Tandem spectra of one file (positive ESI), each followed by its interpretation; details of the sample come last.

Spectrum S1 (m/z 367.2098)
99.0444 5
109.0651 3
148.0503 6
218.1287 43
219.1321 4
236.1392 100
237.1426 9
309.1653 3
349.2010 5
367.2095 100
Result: No confident match or formula. Retention time: 2.7 min.

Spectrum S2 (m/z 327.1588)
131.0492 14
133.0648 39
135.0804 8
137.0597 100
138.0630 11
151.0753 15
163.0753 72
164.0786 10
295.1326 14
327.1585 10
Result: Composition C20H23O4+; not identified further. Retention time: 2.6 min.
Annotated peaks: 131.0492 C9H7O+ | 133.0648 C9H9O+ | 135.0804 C9H11O+ | 137.0597 C8H9O2+ | 151.0753 C9H11O2+ | 163.0753 C10H11O2+ | 295.1326 C19H19O3+ (CH4O lost) | 327.1585 precursor

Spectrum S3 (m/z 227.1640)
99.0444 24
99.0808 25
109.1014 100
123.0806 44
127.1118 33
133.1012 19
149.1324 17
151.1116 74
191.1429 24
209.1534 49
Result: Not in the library, but it fragments like 7-methylidene-10-oxo-4-propan-2-ylundec-5-enoic acid (C=C(C=CC(CCC(=O)O)C(C)C)CCC(C)=O) offset by -26.0157 = -C2H2. Formula C13H22O3, [M+H]+. The scaffold is a hypothesis. Retention time: 2.5 min.
Annotated peaks: 99.0444 C5H7O2+ | 109.1014 C8H13+ | 127.1118 C8H15O+ | 133.1012 C10H13+ (C3H10O3 lost) | 149.1324 C11H17+ (C2H6O3 lost) | 151.1116 C10H15O+ (C3H8O2 lost) | 191.1429 C13H19O+ (2 H2O lost) | 209.1534 C13H21O2+ (H2O lost)

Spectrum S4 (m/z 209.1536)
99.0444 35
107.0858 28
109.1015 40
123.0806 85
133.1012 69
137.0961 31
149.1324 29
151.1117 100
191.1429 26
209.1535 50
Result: Composition C13H21O2+; not identified further. Retention time: 2.5 min.
Annotated peaks: 99.0444 C5H7O2+ | 107.0858 C8H11+ | 109.1015 C8H13+ | 133.1012 C10H13+ (C3H8O2 lost) | 137.0961 C9H13O+ (C4H8O lost) | 149.1324 C11H17+ (C2H4O2 lost) | 151.1117 C10H15O+ (C3H6O lost) | 191.1429 C13H19O+ (H2O lost) | 209.1535 precursor

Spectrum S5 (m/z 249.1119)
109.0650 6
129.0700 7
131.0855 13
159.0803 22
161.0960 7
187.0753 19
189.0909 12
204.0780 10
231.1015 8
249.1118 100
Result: Composition C14H17O4+; not identified further. Retention time: 2.6 min.
Annotated peaks: 109.0650 C7H9O+ | 129.0700 C10H9+ | 131.0855 C10H11+ | 159.0803 C11H11O+ (C3H6O3 lost) | 161.0960 C11H13O+ (C3H4O3 lost) | 187.0753 C12H11O2+ (C2H6O2 lost) | 189.0909 C12H13O2+ (C2H4O2 lost) | 204.0780 C12H12O3+• | 231.1015 C14H15O3+ (H2O lost) | 249.1118 precursor

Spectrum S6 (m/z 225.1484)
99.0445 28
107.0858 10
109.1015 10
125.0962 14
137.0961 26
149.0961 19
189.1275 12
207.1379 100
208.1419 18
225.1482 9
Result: Composition C13H21O3+; not identified further. Retention time: 2.7 min.
Annotated peaks: 99.0445 C5H7O2+ | 107.0858 C8H11+ | 109.1015 C8H13+ | 137.0961 C9H13O+ (C4H8O2 lost) | 149.0961 C10H13O+ (C3H8O2 lost) | 189.1275 C13H17O+ (2 H2O lost) | 207.1379 C13H19O2+ (H2O lost) | 225.1482 precursor

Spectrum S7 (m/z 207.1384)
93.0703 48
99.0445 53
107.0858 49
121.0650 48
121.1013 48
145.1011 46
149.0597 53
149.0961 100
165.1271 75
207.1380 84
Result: Composition C13H19O2+; not identified further. Retention time: 2.9 min.
Annotated peaks: 93.0703 C7H9+ | 99.0445 C5H7O2+ | 107.0858 C8H11+ | 121.0650 C8H9O+ (C5H10O lost) | 121.1013 C9H13+ (C4H6O2 lost) | 145.1011 C11H13+ (C2H6O2 lost) | 149.0597 C9H9O2+ (C4H10 lost) | 149.0961 C10H13O+ (C3H6O lost) | 165.1271 C11H17O+ (C2H2O lost) | 207.1380 precursor

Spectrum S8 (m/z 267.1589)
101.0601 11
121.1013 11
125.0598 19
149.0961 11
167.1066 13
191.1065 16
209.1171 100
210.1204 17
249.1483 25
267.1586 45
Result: Composition C15H23O4+; not identified further. Retention time: 2.7 min.
Annotated peaks: 101.0601 C5H9O2+ | 121.1013 C9H13+ | 125.0598 C7H9O2+ | 149.0961 C10H13O+ | 167.1066 C10H15O2+ | 191.1065 C12H15O2+ (C3H8O2 lost) | 209.1171 C12H17O3+ (C3H6O lost) | 249.1483 C15H21O3+ (H2O lost) | 267.1586 precursor

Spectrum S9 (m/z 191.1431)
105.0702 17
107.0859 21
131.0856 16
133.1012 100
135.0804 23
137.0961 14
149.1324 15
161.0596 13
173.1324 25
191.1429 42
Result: Composition C13H19O+; not identified further. Retention time: 2.5 min.
Annotated peaks: 105.0702 C8H9+ (C5H10O lost) | 107.0859 C8H11+ (C5H8O lost) | 131.0856 C10H11+ (C3H8O lost) | 133.1012 C10H13+ (C3H6O lost) | 135.0804 C9H11O+ (C4H8 lost) | 137.0961 C9H13O+ (C4H6 lost) | 149.1324 C11H17+ (C2H2O lost) | 173.1324 C13H17+ (H2O lost) | 191.1429 precursor

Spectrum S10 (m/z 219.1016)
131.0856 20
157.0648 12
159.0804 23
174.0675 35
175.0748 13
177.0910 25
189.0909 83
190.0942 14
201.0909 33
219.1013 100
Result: Composition C13H15O3+; not identified further. May be an in-source fragment. Retention time: 2.6 min.
Annotated peaks: 131.0856 C10H11+ (C3H4O3 lost) | 157.0648 C11H9O+ (C2H6O2 lost) | 159.0804 C11H11O+ (C2H4O2 lost) | 174.0675 C11H10O2+• | 175.0748 C11H11O2+ (C2H4O lost) | 177.0910 C11H13O2+ (C2H2O lost) | 189.0909 C12H13O2+ (CH2O lost) | 201.0909 C13H13O2+ (H2O lost) | 219.1013 precursor

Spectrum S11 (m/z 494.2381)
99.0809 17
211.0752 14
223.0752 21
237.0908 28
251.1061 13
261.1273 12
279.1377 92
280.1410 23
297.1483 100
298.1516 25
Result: Likely formula C25H32O9 ([M+NH4]+, ion C25H36NO9+). Retention time: 3.0 min.
Annotated peaks: 99.0809 C6H11O+ | 211.0752 C14H11O2+ | 223.0752 C15H11O2+ | 237.0908 C16H13O2+ | 251.1061 C17H15O2+ | 261.1273 C19H17O+ | 297.1483 C19H21O3+

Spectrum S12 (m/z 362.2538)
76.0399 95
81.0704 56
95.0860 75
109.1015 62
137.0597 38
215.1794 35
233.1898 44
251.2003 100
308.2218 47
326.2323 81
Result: Likely formula C18H35NO6 ([M+H]+, ion C18H36NO6+). Likely class: Carboxylic acids and derivatives. Retention time: 2.9 min.
Chance of each structure for C18H35NO6 [M+H]+: O=C(O)CNC(=O)CCCCCCCC(O)C(O)CCCCCCO (in silico) (16%) | other (84%)
Annotated peaks: 76.0399 C2H6NO2+ | 81.0704 C6H9+ | 95.0860 C7H11+ | 109.1015 C8H13+ | 137.0597 C8H9O2+ | 215.1794 C16H23+ | 233.1898 C16H25O+ | 251.2003 C16H27O2+ | 308.2218 C18H30NO3+ (3 H2O lost) | 326.2323 C18H32NO4+ (2 H2O lost)

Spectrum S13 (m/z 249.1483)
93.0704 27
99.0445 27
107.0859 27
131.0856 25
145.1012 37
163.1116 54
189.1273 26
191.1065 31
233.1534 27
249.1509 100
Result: C15H20O3, [M+H]+: Eremofortin B or an isomer (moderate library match). C=C(C)C1CC2(C)C(=CC1=O)C1OC1C(O)C2C Ambiguous: CC(C)=C1CC2(C)C(=CC1=O)C1OC1C(O)C2C fits too. (Oxepanes). Retention time: 2.9 min.
Annotated peaks: 93.0704 C7H9+ | 107.0859 C8H11+ | 131.0856 C10H11+ | 145.1012 C11H13+ | 163.1116 C11H15O+ (C4H6O2 lost) | 189.1273 C13H17O+ (C2H4O2 lost) | 191.1065 C12H15O2+ (C3H6O lost) | 249.1509 precursor

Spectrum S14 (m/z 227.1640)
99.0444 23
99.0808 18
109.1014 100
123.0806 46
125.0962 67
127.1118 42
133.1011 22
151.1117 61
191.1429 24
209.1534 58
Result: Composition C13H23O3+; not identified further. Retention time: 2.6 min.
Annotated peaks: 99.0444 C5H7O2+ | 99.0808 C6H11O+ | 109.1014 C8H13+ | 127.1118 C8H15O+ | 133.1011 C10H13+ (C3H10O3 lost) | 151.1117 C10H15O+ (C3H8O2 lost) | 191.1429 C13H19O+ (2 H2O lost) | 209.1534 C13H21O2+ (H2O lost)

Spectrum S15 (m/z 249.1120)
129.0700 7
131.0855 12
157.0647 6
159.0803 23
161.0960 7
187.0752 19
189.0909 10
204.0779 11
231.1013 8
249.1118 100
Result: Composition C14H17O4+; not identified further. Retention time: 2.5 min.
Annotated peaks: 129.0700 C10H9+ | 131.0855 C10H11+ | 157.0647 C11H9O+ (C3H8O3 lost) | 159.0803 C11H11O+ (C3H6O3 lost) | 161.0960 C11H13O+ (C3H4O3 lost) | 187.0752 C12H11O2+ (C2H6O2 lost) | 189.0909 C12H13O2+ (C2H4O2 lost) | 204.0779 C12H12O3+• | 231.1013 C14H15O3+ (H2O lost) | 249.1118 precursor

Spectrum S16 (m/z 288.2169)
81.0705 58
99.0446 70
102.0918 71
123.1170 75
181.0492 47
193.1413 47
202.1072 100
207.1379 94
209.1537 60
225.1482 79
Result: Composition C15H30NO4+; not identified further. Retention time: 2.5 min.
Annotated peaks: 81.0705 C6H9+ | 99.0446 C5H7O2+ | 123.1170 C9H15+ | 202.1072 C9H16NO4+ (C6H14 lost) | 207.1379 C13H19O2+ (C2H11NO2 lost) | 209.1537 C13H21O2+ (C2H9NO2 lost) | 225.1482 C13H21O3+ (C2H9NO lost)

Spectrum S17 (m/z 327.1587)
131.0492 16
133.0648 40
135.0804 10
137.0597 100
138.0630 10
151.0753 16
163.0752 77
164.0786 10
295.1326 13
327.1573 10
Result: Composition C20H23O4+; not identified further. Retention time: 2.9 min.
Chance of each structure: Secoisolariciresinol, COc1cc(CC(CO)C(CO)Cc2ccc(O)c(OC)c2)ccc1O as [M+H-2H2O]+ (30%) | COc1ccc2c(c1)CC(C1COc3ccc(OC)cc3C1)CO2 as [M+H]+ (3%) | other (67%)
Annotated peaks: 131.0492 C9H7O+ | 133.0648 C9H9O+ | 135.0804 C9H11O+ | 137.0597 C8H9O2+ | 151.0753 C9H11O2+ | 163.0752 C10H11O2+ | 295.1326 C19H19O3+ (CH4O lost) | 327.1573 precursor

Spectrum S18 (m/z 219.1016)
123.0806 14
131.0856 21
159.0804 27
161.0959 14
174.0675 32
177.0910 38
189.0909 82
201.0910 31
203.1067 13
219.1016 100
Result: Composition C13H15O3+; not identified further. Retention time: 2.7 min.
Annotated peaks: 131.0856 C10H11+ (C3H4O3 lost) | 159.0804 C11H11O+ (C2H4O2 lost) | 161.0959 C11H13O+ (C2H2O2 lost) | 174.0675 C11H10O2+• | 177.0910 C11H13O2+ (C2H2O lost) | 189.0909 C12H13O2+ (CH2O lost) | 201.0910 C13H13O2+ (H2O lost) | 219.1016 precursor

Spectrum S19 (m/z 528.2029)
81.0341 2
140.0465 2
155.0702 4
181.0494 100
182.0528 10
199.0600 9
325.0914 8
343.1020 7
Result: Unknown. Retention time: 2.6 min.

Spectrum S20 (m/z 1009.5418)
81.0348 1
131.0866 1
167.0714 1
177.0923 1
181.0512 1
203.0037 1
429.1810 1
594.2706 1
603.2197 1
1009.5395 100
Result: No confident match or formula. Retention time: 2.8 min.

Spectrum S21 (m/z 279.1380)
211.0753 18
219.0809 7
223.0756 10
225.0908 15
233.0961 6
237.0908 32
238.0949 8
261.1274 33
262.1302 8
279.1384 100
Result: Composition C19H19O2+; not identified further. Retention time: 2.5 min.
Annotated peaks: 211.0753 C14H11O2+ (C5H8 lost) | 219.0809 C16H11O+ (C3H8O lost) | 223.0756 C15H11O2+ (C4H8 lost) | 225.0908 C15H13O2+ (C4H6 lost) | 233.0961 C17H13O+ (C2H6O lost) | 237.0908 C16H13O2+ (C3H6 lost) | 261.1274 C19H17O+ (H2O lost) | 279.1384 precursor

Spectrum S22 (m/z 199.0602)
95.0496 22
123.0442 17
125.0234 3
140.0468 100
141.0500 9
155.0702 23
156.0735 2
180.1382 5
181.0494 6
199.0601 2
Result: Syringic acid, C9H10O5, [M+H]+, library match (level 2). SMILES COc1cc(C(=O)O)cc(OC)c1O. Class: Benzenoids > Benzene and substituted derivatives. Retention time: 2.9 min.
Annotated peaks: 95.0496 C6H7O+ | 123.0442 C7H7O2+ (C2H4O3 lost) | 125.0234 C6H5O3+ (C3H6O2 lost) | 140.0468 C7H8O3+• | 155.0702 C8H11O3+ (CO2 lost) | 181.0494 C9H9O4+ (H2O lost) | 199.0601 precursor

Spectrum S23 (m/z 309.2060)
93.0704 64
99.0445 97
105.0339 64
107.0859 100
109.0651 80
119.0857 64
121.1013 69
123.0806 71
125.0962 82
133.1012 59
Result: Composition C18H29O4+; not identified further. Retention time: 2.9 min.
Annotated peaks: 93.0704 C7H9+ | 99.0445 C5H7O2+ | 105.0339 C7H5O+ | 107.0859 C8H11+ | 109.0651 C7H9O+ | 119.0857 C9H11+ | 121.1013 C9H13+ | 133.1012 C10H13+

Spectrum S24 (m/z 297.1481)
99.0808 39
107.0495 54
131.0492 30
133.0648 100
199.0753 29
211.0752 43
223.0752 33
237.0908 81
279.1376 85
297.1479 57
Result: Composition C19H21O3+; not identified further. Retention time: 3.0 min.
Annotated peaks: 99.0808 C6H11O+ | 107.0495 C7H7O+ | 131.0492 C9H7O+ | 133.0648 C9H9O+ | 199.0753 C13H11O2+ (C6H10O lost) | 211.0752 C14H11O2+ (C5H10O lost) | 223.0752 C15H11O2+ (C4H10O lost) | 237.0908 C16H13O2+ (C3H8O lost) | 279.1376 C19H19O2+ (H2O lost) | 297.1479 precursor

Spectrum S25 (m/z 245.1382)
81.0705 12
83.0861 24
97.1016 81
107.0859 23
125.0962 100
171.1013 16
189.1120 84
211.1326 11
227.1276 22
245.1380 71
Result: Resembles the [M+H]+ spectrum of Azelaic acid (O=C(O)CCCCCCCC(=O)O, m/z 189.1121); the precursor differs by +C3H4O. Formula C12H20O5, [M+H]+. Treat the relationship as a lead only. Retention time: 2.6 min.
Annotated peaks: 81.0705 C6H9+ | 83.0861 C6H11+ | 97.1016 C7H13+ | 107.0859 C8H11+ | 171.1013 C9H15O3+ (C3H6O2 lost) | 189.1120 C9H17O4+ (C3H4O lost) | 227.1276 C12H19O4+ (H2O lost) | 245.1380 precursor

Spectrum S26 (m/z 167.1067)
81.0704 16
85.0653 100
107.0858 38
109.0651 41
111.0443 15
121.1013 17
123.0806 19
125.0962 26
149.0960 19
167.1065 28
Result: Composition C10H15O2+; not identified further. Retention time: 2.7 min.
Annotated peaks: 81.0704 C6H9+ (C4H6O2 lost) | 85.0653 C5H9O+ (C5H6O lost) | 107.0858 C8H11+ (C2H4O2 lost) | 109.0651 C7H9O+ (C3H6O lost) | 111.0443 C6H7O2+ (C4H8 lost) | 121.1013 C9H13+ (CH2O2 lost) | 149.0960 C10H13O+ (H2O lost) | 167.1065 precursor

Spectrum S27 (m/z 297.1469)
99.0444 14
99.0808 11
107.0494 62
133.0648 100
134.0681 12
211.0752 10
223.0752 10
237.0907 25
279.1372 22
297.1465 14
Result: Composition C19H21O3+; not identified further. Retention time: 2.9 min.
Annotated peaks: 99.0444 C5H7O2+ | 99.0808 C6H11O+ | 107.0494 C7H7O+ | 133.0648 C9H9O+ | 211.0752 C14H11O2+ (C5H10O lost) | 223.0752 C15H11O2+ (C4H10O lost) | 237.0907 C16H13O2+ (C3H8O lost) | 279.1372 C19H19O2+ (H2O lost) | 297.1465 precursor

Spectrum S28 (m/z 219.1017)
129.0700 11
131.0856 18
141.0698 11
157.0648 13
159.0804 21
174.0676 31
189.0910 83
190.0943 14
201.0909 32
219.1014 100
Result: Composition C13H15O3+; not identified further. Retention time: 2.5 min.
Annotated peaks: 129.0700 C10H9+ (C3H6O3 lost) | 131.0856 C10H11+ (C3H4O3 lost) | 141.0698 C11H9+ (C2H6O3 lost) | 157.0648 C11H9O+ (C2H6O2 lost) | 159.0804 C11H11O+ (C2H4O2 lost) | 174.0676 C11H10O2+• | 189.0910 C12H13O2+ (CH2O lost) | 201.0909 C13H13O2+ (H2O lost) | 219.1014 precursor

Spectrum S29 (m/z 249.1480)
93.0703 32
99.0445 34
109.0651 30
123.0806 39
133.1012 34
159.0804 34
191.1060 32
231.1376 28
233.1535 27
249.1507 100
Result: No annotation. Retention time: 2.8 min.

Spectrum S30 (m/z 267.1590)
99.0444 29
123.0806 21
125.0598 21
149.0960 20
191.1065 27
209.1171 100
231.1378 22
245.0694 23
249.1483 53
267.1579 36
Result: Composition C15H23O4+; not identified further. Retention time: 2.8 min.
Annotated peaks: 99.0444 C5H7O2+ | 125.0598 C7H9O2+ | 149.0960 C10H13O+ | 191.1065 C12H15O2+ (C3H8O2 lost) | 209.1171 C12H17O3+ (C3H6O lost) | 231.1378 C15H19O2+ (2 H2O lost) | 249.1483 C15H21O3+ (H2O lost) | 267.1579 precursor

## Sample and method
Listed for the study as a whole: Homo sapiens, environmental samples
Instrument: Orbitrap (Q-Exactive)
Preparation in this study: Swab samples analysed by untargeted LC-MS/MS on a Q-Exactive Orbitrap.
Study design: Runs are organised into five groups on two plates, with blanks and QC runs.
Material: swab
MassIVE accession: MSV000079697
